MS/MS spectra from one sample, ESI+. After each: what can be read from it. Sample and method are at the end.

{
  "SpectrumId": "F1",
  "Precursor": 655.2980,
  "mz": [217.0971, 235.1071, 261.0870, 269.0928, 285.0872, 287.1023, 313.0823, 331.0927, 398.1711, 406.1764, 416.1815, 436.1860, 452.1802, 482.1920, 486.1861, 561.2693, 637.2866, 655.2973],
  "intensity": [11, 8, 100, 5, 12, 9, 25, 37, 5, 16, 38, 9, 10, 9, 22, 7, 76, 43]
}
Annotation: No confident match or formula. Energy setting: 27.5.

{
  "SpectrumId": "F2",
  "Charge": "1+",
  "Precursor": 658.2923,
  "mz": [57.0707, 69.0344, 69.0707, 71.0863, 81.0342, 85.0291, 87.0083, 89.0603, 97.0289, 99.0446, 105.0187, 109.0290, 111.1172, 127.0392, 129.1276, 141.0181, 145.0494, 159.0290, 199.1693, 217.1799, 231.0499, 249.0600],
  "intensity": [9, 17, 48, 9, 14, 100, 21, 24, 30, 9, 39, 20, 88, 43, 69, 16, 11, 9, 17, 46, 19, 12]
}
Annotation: C27H48NO17+; most likely C27H44O17 as [M+NH4]+. No structure assigned. Energy setting: 27.5.

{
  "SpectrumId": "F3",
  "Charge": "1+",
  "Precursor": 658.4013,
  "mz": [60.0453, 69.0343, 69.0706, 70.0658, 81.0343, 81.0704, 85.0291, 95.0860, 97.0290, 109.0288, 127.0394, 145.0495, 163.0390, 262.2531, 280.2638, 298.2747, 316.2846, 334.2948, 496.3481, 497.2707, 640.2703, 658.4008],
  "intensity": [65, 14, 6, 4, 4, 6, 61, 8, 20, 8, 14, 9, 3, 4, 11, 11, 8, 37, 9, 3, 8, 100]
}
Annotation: C30H60NO14+; most likely C30H59NO14 as [M+H]+. No structure assigned. Energy setting: 27.5.

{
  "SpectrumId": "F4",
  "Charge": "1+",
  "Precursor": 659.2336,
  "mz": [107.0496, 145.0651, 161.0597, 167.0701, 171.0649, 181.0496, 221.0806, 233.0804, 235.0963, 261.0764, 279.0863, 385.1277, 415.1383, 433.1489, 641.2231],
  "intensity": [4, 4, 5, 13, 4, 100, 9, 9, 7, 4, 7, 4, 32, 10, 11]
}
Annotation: C33H39O14+; most likely C33H38O14 as [M+H]+. No structure assigned. Energy setting: 27.5.

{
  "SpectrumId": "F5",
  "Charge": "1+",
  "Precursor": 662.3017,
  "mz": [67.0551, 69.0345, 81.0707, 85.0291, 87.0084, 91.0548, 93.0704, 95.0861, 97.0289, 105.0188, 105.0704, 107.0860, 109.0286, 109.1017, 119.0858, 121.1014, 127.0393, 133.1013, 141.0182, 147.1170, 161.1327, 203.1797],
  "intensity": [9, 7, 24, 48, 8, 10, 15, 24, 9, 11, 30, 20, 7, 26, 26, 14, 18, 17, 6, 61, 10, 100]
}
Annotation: C30H48NO15+; most likely C30H44O15 as [M+NH4]+. No structure assigned. Energy setting: 27.5.

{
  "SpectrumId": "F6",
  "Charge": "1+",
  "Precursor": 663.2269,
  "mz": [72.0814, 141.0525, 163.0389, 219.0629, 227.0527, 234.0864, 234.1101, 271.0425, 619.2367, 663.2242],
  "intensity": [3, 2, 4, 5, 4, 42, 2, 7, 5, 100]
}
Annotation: C30H40NaO15+; most likely C30H40O15 as [M+Na]+. No structure assigned. Energy setting: 27.5.
Candidates for C30H40O15 [M+Na]+, with the chance of each: 12% COc1cc(C(O)C(C)Oc2c(OC)cc(CCCO)cc2OC)ccc1OC1OC(COC(=O)CC(=O)O)C(O)C(O)C1O (in silico) | 8% COc1cc(CC(CO)Oc2c(OC)cc(CCCO)cc2OC)ccc1OC1OC(COC(=O)CC(=O)O)C(O)C(O)C1O (in silico) | 80% other

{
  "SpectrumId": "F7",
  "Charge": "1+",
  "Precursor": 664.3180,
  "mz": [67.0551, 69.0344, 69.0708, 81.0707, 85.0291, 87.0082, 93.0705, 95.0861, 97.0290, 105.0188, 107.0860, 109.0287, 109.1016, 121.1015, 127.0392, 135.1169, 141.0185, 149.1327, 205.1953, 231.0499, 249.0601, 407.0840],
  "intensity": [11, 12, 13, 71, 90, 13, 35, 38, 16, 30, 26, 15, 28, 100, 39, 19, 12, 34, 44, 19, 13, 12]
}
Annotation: C30H50NO15+; most likely C30H46O15 as [M+NH4]+. No structure assigned. Energy setting: 27.5.

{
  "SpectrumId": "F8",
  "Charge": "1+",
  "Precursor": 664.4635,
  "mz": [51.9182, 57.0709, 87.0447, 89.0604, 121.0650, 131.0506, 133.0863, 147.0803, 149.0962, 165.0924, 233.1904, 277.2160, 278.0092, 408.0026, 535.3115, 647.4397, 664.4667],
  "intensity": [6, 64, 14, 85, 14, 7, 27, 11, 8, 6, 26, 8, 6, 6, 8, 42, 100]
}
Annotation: C34H66NO11+; most likely C34H62O11 as [M+NH4]+. No structure assigned. Energy setting: 27.5.
Candidates for C34H62O11 [M+NH4]+, with the chance of each: 48% Oxtoxynol-10, CC(C)(C)CC(C)(C)c1ccc(OCCOCCOCCOCCOCCOCCOCCOCCOCCOCCO)cc1 | 10% CCCCCCCCc1ccc(OCCOCCOCCOCCOCCOCCOCCOCCOCCOCCO)cc1 | 42% other

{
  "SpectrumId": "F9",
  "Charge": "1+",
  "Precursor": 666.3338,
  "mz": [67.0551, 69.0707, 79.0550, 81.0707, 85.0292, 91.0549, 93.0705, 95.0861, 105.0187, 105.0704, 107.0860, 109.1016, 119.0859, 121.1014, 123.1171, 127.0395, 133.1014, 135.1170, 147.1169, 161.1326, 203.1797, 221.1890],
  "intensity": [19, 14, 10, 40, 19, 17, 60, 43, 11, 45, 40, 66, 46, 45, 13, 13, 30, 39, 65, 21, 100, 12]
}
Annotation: C30H52NO15+; most likely C30H48O15 as [M+NH4]+. No structure assigned. Energy setting: 27.5.

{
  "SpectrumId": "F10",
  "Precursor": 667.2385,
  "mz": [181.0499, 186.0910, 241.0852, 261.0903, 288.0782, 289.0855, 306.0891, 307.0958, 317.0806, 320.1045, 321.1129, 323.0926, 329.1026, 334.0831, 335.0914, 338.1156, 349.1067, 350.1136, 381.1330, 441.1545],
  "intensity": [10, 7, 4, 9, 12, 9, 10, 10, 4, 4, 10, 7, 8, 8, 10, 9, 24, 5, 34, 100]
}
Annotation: Not annotated. Energy setting: 27.5.

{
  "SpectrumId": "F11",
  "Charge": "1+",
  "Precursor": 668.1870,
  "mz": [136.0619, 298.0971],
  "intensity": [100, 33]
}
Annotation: C25H28F2N9O11+ fits the precursor and fragments; [M+H]+ of C25H27F2N9O11. Structure not assigned. Energy setting: 27.5.

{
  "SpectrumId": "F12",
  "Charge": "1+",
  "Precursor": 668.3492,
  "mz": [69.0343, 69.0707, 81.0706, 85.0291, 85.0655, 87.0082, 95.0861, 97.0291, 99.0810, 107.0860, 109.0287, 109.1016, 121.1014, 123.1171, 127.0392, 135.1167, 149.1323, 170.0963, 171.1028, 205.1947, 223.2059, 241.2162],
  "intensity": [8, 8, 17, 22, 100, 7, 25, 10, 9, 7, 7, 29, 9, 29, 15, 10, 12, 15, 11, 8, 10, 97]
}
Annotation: C30H54NO15+; most likely C30H50O15 as [M+NH4]+. No structure assigned. Energy setting: 27.5.

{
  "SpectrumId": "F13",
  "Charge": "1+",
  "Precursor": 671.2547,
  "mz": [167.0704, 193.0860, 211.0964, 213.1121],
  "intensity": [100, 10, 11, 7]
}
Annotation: Composition C31H43O16+; not identified further. Energy setting: 27.5.

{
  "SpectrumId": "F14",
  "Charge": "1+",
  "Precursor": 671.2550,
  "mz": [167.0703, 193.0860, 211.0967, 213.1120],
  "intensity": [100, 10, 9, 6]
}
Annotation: Composition C31H43O16+; not identified further. Energy setting: 27.5.

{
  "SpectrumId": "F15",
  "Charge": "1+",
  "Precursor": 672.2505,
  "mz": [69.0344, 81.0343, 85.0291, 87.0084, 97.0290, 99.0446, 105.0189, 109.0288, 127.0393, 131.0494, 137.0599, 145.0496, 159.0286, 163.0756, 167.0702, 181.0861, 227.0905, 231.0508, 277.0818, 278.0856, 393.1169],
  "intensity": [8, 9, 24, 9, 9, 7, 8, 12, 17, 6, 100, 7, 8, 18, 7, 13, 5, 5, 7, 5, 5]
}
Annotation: C30H42NO16+; most likely C30H38O16 as [M+NH4]+. No structure assigned. Energy setting: 27.5.

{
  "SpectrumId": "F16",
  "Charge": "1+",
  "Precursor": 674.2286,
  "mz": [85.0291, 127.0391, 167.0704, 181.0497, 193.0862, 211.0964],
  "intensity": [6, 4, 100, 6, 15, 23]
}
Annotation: C29H40NO17+; most likely C29H36O17 as [M+NH4]+. No structure assigned. Energy setting: 27.5.

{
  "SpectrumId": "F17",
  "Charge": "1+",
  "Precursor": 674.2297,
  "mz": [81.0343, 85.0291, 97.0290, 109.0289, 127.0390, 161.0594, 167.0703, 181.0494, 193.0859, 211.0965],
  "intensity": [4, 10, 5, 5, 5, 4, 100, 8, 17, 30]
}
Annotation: C29H40NO17+; most likely C29H36O17 as [M+NH4]+. No structure assigned. Energy setting: 27.5.

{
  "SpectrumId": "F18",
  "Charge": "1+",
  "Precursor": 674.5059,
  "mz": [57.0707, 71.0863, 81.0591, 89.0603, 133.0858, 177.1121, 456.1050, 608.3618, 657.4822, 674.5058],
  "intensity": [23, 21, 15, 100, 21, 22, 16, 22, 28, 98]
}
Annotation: C33H72NO12+; most likely C33H68O12 as [M+NH4]+. No structure assigned. Energy setting: 27.5.
Candidates for C33H68O12 [M+NH4]+, with the chance of each: 51% CCCCCCCCCCCOCCOCCOCCOCCOCCOCCOCCOCCOCCOCCOCCO | 49% other

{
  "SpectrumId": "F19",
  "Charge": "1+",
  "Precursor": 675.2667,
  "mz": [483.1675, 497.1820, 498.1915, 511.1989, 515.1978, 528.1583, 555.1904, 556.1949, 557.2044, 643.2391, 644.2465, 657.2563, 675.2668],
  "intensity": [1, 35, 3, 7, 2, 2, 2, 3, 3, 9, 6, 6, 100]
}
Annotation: Level 4: C33H40F2N4O7S | [M+H]+. Energy setting: 27.5.

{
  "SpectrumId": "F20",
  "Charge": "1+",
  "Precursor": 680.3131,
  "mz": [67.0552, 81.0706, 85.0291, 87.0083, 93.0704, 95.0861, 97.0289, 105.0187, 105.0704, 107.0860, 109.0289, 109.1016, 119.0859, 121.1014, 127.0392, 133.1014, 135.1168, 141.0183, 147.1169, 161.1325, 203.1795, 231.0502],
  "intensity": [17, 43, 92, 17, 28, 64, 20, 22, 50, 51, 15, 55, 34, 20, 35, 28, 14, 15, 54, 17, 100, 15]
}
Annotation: C30H50NO16+; most likely C30H46O16 as [M+NH4]+. No structure assigned. Energy setting: 27.5.

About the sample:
Study organism: Selaginella moellendorffii
Instrument: Q Exactive
Project: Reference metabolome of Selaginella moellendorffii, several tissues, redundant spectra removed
